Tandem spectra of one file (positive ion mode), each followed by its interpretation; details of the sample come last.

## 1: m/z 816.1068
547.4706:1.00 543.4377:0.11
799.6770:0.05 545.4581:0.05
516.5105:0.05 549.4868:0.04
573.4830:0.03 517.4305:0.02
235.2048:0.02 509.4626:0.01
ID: Not annotated. Eluted at 9.9 min.

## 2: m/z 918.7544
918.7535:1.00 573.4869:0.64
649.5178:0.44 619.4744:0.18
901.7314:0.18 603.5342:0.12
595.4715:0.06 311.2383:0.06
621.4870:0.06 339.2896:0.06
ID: triacylglycerol; TG 56:9; C59H96O6; [M+NH4]+. Sum composition; the individual chains are not resolved. Eluted at 9.9 min.
Fragment ions: 918.7535 = C59H100NO6+ (precursor); 901.7314 = C59H97O6+ loss of NH3; 649.5178 = C43H69O4+; 621.4870 = C41H65O4+; 619.4744 = C41H63O4+; 603.5342 = C39H71O4+; 595.4715 = C39H63O4+; 573.4869 = C37H65O4+; 339.2896 = C21H39O3+; 311.2383 = C22H31O+

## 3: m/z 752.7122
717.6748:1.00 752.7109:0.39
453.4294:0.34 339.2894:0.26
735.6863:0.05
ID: C47H94NO5+; most likely C47H90O5 as [M+NH4]+. No structure assigned. Likely class: Glycerolipids. Confidence 1.00. Eluted at 10.0 min.
Fragment ions: 752.7109 = C47H94NO5+ (precursor); 735.6863 = C47H91O5+ loss of NH3; 717.6748 = C47H89O4+ loss of H2O + NH3; 453.4294 = C29H57O3+; 339.2894 = C21H39O3+

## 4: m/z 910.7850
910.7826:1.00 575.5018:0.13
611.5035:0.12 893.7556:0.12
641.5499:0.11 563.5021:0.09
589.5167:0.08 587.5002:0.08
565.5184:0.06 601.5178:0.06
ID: Level 3: TG 55:6 | C58H100O6 | [M+NH4]+. Eluted at 10.3 min.
Fragment ions: 910.7826 = C58H104NO6+ (precursor); 893.7556 = C58H101O6+ loss of NH3; 641.5499 = C42H73O4+; 611.5035 = C40H67O4+; 601.5178 = C39H69O4+; 589.5167 = C38H69O4+; 587.5002 = C38H67O4+; 575.5018 = C37H67O4+; 565.5184 = C36H69O4+; 563.5021 = C36H67O4+

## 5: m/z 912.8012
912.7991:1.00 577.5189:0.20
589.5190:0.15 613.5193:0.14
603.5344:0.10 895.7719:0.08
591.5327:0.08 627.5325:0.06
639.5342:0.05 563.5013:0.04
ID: [M+NH4]+ of TG 55:5, C58H102O6 (rule-based lipid annotation). Only the total of carbons and double bonds is known. Eluted at 10.5 min.
Fragment ions: 912.7991 = C58H106NO6+ (precursor); 895.7719 = C58H103O6+ loss of NH3; 639.5342 = C42H71O4+; 627.5325 = C41H71O4+; 613.5193 = C40H69O4+; 603.5344 = C39H71O4+; 591.5327 = C38H71O4+; 589.5190 = C38H69O4+; 577.5189 = C37H69O4+; 563.5013 = C36H67O4+

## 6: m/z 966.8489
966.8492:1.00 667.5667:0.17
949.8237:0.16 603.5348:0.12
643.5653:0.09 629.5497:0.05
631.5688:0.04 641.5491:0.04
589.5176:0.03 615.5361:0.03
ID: Level 3: TG 59:6 | C62H108O6 | [M+NH4]+. Eluted at 10.7 min.
Fragment ions: 966.8492 = C62H112NO6+ (precursor); 949.8237 = C62H109O6+ loss of NH3; 667.5667 = C44H75O4+; 643.5653 = C42H75O4+; 641.5491 = C42H73O4+; 631.5688 = C41H75O4+; 629.5497 = C41H73O4+; 615.5361 = C40H71O4+; 603.5348 = C39H71O4+; 589.5176 = C38H69O4+

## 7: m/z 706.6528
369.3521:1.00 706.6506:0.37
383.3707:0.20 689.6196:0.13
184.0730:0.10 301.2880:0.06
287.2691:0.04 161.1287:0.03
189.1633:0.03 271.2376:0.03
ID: Lipid: CE 21:3 (C48H80O2, [M+NH4]+). Eluted at 10.9 min.
Fragment ions: 706.6506 = C48H84NO2+ (precursor); 689.6196 = C48H81O2+ loss of NH3; 369.3521 = C27H45+; 301.2880 = C22H37+

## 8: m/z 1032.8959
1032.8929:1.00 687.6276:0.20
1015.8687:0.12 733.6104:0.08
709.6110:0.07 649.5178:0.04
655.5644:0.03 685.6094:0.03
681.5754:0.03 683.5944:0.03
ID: Best ion formula, uncertain: C67H118NO6+. Eluted at 10.9 min.
Fragment ions: 1032.8929 = C67H118NO6+ (precursor); 1015.8687 = C67H115O6+ loss of NH3; 733.6104 = C49H81O4+; 709.6110 = C47H81O4+; 687.6276 = C45H83O4+; 685.6094 = C45H81O4+; 683.5944 = C45H79O4+; 655.5644 = C43H75O4+; 649.5178 = C43H69O4+

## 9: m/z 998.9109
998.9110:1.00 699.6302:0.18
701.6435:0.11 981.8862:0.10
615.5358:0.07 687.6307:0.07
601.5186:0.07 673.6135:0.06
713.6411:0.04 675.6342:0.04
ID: Lipid: TG 61:4 (C64H116O6, [M+NH4]+). Eluted at 11.2 min.
Fragment ions: 998.9110 = C64H120NO6+ (precursor); 981.8862 = C64H117O6+ loss of NH3; 713.6411 = C47H85O4+; 701.6435 = C46H85O4+; 699.6302 = C46H83O4+; 687.6307 = C45H83O4+; 673.6135 = C44H81O4+; 615.5358 = C40H71O4+; 601.5186 = C39H69O4+

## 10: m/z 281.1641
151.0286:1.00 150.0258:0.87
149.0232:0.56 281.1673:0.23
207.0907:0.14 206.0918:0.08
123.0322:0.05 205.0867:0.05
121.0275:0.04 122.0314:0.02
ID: Unknown. Eluted at 11.2 min.

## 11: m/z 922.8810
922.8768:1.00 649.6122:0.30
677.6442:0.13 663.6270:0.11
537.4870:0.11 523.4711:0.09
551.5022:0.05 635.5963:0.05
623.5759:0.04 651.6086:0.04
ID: Lipid: TG 55:0 (C58H112O6, [M+NH4]+). Sum composition; the individual chains are not resolved. Eluted at 11.4 min.
Fragment ions: 922.8768 = C58H116NO6+ (precursor); 677.6442 = C44H85O4+; 663.6270 = C43H83O4+; 649.6122 = C42H81O4+; 635.5963 = C41H79O4+; 551.5022 = C35H67O4+; 537.4870 = C34H65O4+; 523.4711 = C33H63O4+

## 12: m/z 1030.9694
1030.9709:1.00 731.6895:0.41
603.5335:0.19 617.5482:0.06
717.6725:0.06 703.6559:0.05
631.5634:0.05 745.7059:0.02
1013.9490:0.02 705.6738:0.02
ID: C66H128NO6+; most likely C66H124O6 as [M+NH4]+. No structure assigned. Likely class: Glycerolipids. Confidence 0.97. Eluted at 12.0 min.
Fragment ions: 1030.9709 = C66H128NO6+ (precursor); 1013.9490 = C66H125O6+ loss of NH3; 745.7059 = C49H93O4+; 731.6895 = C48H91O4+; 717.6725 = C47H89O4+; 631.5634 = C41H75O4+; 617.5482 = C40H73O4+; 603.5335 = C39H71O4+

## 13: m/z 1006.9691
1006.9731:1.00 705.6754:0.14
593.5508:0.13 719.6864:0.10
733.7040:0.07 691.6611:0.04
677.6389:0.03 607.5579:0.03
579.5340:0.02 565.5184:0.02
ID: Composition C64H128NO6+; not identified further. Confidence 0.94. Eluted at 12.3 min.
Fragment ions: 1006.9731 = C64H128NO6+ (precursor); 733.7040 = C48H93O4+; 705.6754 = C46H89O4+; 691.6611 = C45H87O4+; 593.5508 = C38H73O4+; 579.5340 = C37H71O4+; 565.5184 = C36H69O4+

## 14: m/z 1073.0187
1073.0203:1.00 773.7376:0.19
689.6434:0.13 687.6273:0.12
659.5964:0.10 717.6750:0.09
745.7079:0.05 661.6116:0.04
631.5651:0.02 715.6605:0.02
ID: Best ion formula, uncertain: C69H134NO6+. Eluted at 12.5 min.
Fragment ions: 1073.0203 = C69H134NO6+ (precursor); 773.7376 = C51H97O4+; 745.7079 = C49H93O4+; 717.6750 = C47H89O4+; 715.6605 = C47H87O4+; 689.6434 = C45H85O4+; 687.6273 = C45H83O4+; 661.6116 = C43H81O4+; 659.5964 = C43H79O4+; 631.5651 = C41H75O4+

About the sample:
Species: Homo sapiens
Sample: medium: delipidated serum DMEM; treatment: BSA-oleate; genotype: PNPLA3 knockdown (shRNA); dose: 200 µM oleate for 24 h; material: HuH-7_Lok liver cell line cells; strain: HuH-7_Lok
Study: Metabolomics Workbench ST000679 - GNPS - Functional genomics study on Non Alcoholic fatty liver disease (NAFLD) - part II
Keywords: Metabolomics Workbench, ST000679, MS analysis
